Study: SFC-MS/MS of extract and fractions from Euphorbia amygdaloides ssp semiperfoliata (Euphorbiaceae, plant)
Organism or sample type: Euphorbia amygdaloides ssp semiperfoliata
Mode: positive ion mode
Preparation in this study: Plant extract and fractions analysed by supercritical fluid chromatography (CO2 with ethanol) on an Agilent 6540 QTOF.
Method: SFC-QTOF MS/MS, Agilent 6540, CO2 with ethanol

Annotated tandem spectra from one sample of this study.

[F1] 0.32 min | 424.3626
(45.034, 999) (C2H5O+), (57.070, 197) (C4H9+), (60.081, 71), (69.069, 79) (C5H9+), (71.086, 192) (C5H11+), (76.997, 79)
(89.059, 263), (128.954, 112), (133.085, 90), (164.916, 50), (181.912, 76), (236.038, 43)
-> Laureth-5, CCCCCCCCCCCCOCCOCCOCCOCCOCCO or a close isomer (C22H46O6, [M+NH4]+). Class: Organooxygen compounds. (p = 0.93).
Structure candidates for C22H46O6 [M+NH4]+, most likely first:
Laureth-5, CCCCCCCCCCCCOCCOCCOCCOCCOCCO, p=0.37
other, p=0.63

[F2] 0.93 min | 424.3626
(45.034, 999) (C2H5O+), (57.071, 195) (C4H9+), (71.084, 57) (C5H11+), (76.996, 118), (81.070, 108) (C6H9+), (85.098, 57)
(89.059, 638), (133.085, 190), (151.970, 54), (157.987, 59), (164.920, 48), (293.823, 51)
(331.982, 50), (383.223, 73)
-> Laureth-5, CCCCCCCCCCCCOCCOCCOCCOCCOCCO or a close isomer (C22H46O6, [M+NH4]+). Class: Organooxygen compounds. (p = 0.93).
Structure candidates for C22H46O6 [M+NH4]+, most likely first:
Laureth-5, CCCCCCCCCCCCOCCOCCOCCOCCOCCO, p=0.37
other, p=0.63

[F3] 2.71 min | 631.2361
(91.014, 256), (123.080, 182), (203.068, 292) (C10H12NaO3+), (225.161, 177), (253.158, 241), (281.153, 291)
(299.162, 194), (327.155, 216) (C18H24NaO4+), (391.151, 301) (C22H24NaO5+), (409.163, 226), (451.172, 280) (C24H28NaO7+ (loss of C6H12O6)), (511.193, 999)
(571.215, 840) (C28H36NaO11+ (loss of C2H4O2)), (593.897, 175)
-> Likely formula C30H40O13 ([M+Na]+, ion C30H40NaO13+). (p = 0.90)

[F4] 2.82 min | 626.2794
(57.034, 390) (C3H5O+), (109.064, 289) (C7H9O+), (135.078, 340), (195.101, 312) (C11H15O3+), (203.070, 322) (C12H11O3+), (204.073, 422)
(213.055, 294) (C13H9O3+), (217.084, 303) (C13H13O3+), (223.064, 795), (257.115, 342) (C16H17O3+), (271.169, 330) (C18H23O2+), (281.153, 489) (C19H21O2+)
(299.159, 999), (313.180, 340) (C20H25O3+)
-> Composition C30H44NO13+; not identified further. This ion alone may not settle the call. (p = 0.97)

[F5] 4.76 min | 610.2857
(95.086, 235) (C7H11+), (123.080, 398) (C8H11O+), (153.090, 156) (C9H13O2+), (159.080, 228) (C11H11O+), (187.075, 625) (C12H11O2+), (205.084, 189) (C12H13O3+)
(215.069, 229) (C13H11O3+), (255.174, 358) (C18H23O+), (265.158, 220) (C19H21O+), (283.169, 975) (C19H23O2+), (293.155, 214) (C20H21O2+), (311.164, 999) (C20H23O3+)
(329.174, 270) (C20H25O4+), (371.184, 177) (C22H27O5+)
-> Likely formula C30H40O12 ([M+NH4]+, ion C30H44NO12+). (p = 0.99).
Structure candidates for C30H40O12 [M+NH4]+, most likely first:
C=C1C(OC(C)=O)C(OC(C)=O)C(=O)C(C)(C)C=CC(C)C(=O)C2(OC(C)=O)CC(C)C(OC(C)=O)C2C1OC(C)=O, p=0.10
Esulatin B, C=C1C(OC(C)=O)CC(=O)C(C)(C)C=CC(C)C(=O)C2(OC(C)=O)CC(C)(OC(C)=O)C(OC(C)=O)C2C1OC(C)=O, p=0.05
other, p=0.85

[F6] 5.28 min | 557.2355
(123.080, 412) (C8H11O+), (147.080, 313) (C10H11O+), (161.095, 345), (171.080, 657) (C12H11O+), (189.091, 677) (C12H13O2+), (249.112, 799)
(267.175, 564) (C19H23O+), (285.184, 330), (295.169, 487), (313.179, 378), (355.189, 326), (437.193, 402)
(497.214, 999) (C26H34NaO8+ (loss of C2H4O2)), (557.235, 648) (C28H38NaO10+ precursor)
-> Likely formula C28H38O10 ([M+Na]+, ion C28H38NaO10+). (p = 0.99).
Structure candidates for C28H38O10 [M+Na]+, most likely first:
C=C1C(OC(C)=O)CC(=O)C(C)(C)C=CC(C)C(=O)C2(OC(C)=O)CC(C)C(OC(C)=O)C2C1OC(C)=O, p=0.10
CC(=O)OC1C(C)=CC23OC2(CC(C)C3OC(C)=O)C(=O)C(C)C(OC(C)=O)C2C(C1OC(C)=O)C2(C)C, p=0.03
other, p=0.87

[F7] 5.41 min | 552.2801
(123.080, 564) (C8H11O+), (147.080, 487) (C10H11O+), (171.080, 422) (C12H11O+), (189.091, 518) (C12H13O2+), (199.075, 328) (C13H11O2+), (217.085, 291) (C13H13O3+)
(225.127, 300) (C16H17O+), (249.111, 999) (C14H17O4+), (267.174, 685) (C19H23O+), (285.184, 369) (C19H25O2+), (295.169, 693) (C20H23O2+), (313.178, 483) (C20H25O3+)
(355.190, 615) (C22H27O4+ (loss of C6H15NO6)), (415.210, 280) (C24H31O6+ (loss of C4H11NO4))
-> Likely formula C28H38O10 ([M+NH4]+, ion C28H42NO10+). (p = 0.99)

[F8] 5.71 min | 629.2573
(123.079, 98), (187.075, 322), (283.169, 302), (301.179, 121), (311.163, 324), (329.174, 156)
(333.146, 93), (375.157, 178) (C22H24NaO4+), (393.167, 134), (413.193, 110), (435.176, 342) (C24H28NaO6+ (loss of C7H14O6)), (495.198, 901)
(555.219, 999), (629.257, 151) (C31H42NaO12+ precursor)
-> Likely formula C31H42O12 ([M+Na]+, ion C31H42NaO12+). (p = 0.95)

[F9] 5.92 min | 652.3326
(55.055, 371) (C4H7+), (83.049, 999) (C5H7O+), (199.074, 193) (C13H11O2+), (207.115, 267), (217.084, 200) (C13H13O3+), (225.126, 200) (C16H17O+)
(235.147, 157) (C18H19+), (249.163, 655) (C19H21+), (267.173, 538) (C19H23O+), (277.157, 270) (C20H21O+), (285.184, 204) (C19H25O2+), (295.169, 951) (C20H23O2+)
(313.178, 200) (C20H25O3+), (355.186, 177)
-> Likely formula C33H46O12 ([M+NH4]+, ion C33H50NO12+). This ion alone may not settle the call. (p = 0.91)

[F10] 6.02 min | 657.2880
(55.054, 31) (C4H7+), (83.049, 107) (C5H7O+), (253.122, 24), (267.174, 51), (295.169, 40), (313.180, 25)
(437.193, 46), (455.203, 29), (497.213, 69), (537.246, 51), (555.257, 32), (597.266, 206) (C31H42NaO10+ (loss of C2H4O2))
(615.276, 39) (C31H44NaO11+ (loss of C2H2O)), (657.288, 999) (C33H46NaO12+ precursor)
-> Likely formula C33H46O12 ([M+Na]+, ion C33H46NaO12+). (p = 0.96)

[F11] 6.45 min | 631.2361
(97.101, 107) (C7H13+), (175.074, 182), (193.087, 125) (C11H13O3+), (217.086, 105) (C13H13O3+), (221.079, 112), (281.099, 99) (C12H18NaO6+)
(281.154, 155) (C19H21O2+), (299.164, 254), (309.145, 130) (C18H22NaO3+), (327.159, 104), (341.174, 112), (511.191, 173)
(571.214, 846) (C28H36NaO11+ (loss of C2H4O2)), (631.233, 999) (C30H40NaO13+ precursor)
-> Likely formula C30H40O13 ([M+Na]+, ion C30H40NaO13+). (p = 0.96)

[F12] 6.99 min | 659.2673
(71.050, 112) (C4H7O+), (123.080, 52) (C8H11O+), (175.074, 70), (203.069, 85), (221.080, 43), (253.158, 39)
(281.153, 113), (299.163, 138), (309.148, 64), (327.158, 94), (539.223, 129), (599.245, 643) (C30H40NaO11+ (loss of C2H4O2))
(617.255, 53) (C30H42NaO12+ (loss of C2H2O)), (659.267, 999) (C32H44NaO13+ precursor)
-> Likely formula C32H44O13 ([M+Na]+, ion C32H44NaO13+). (p = 0.98)
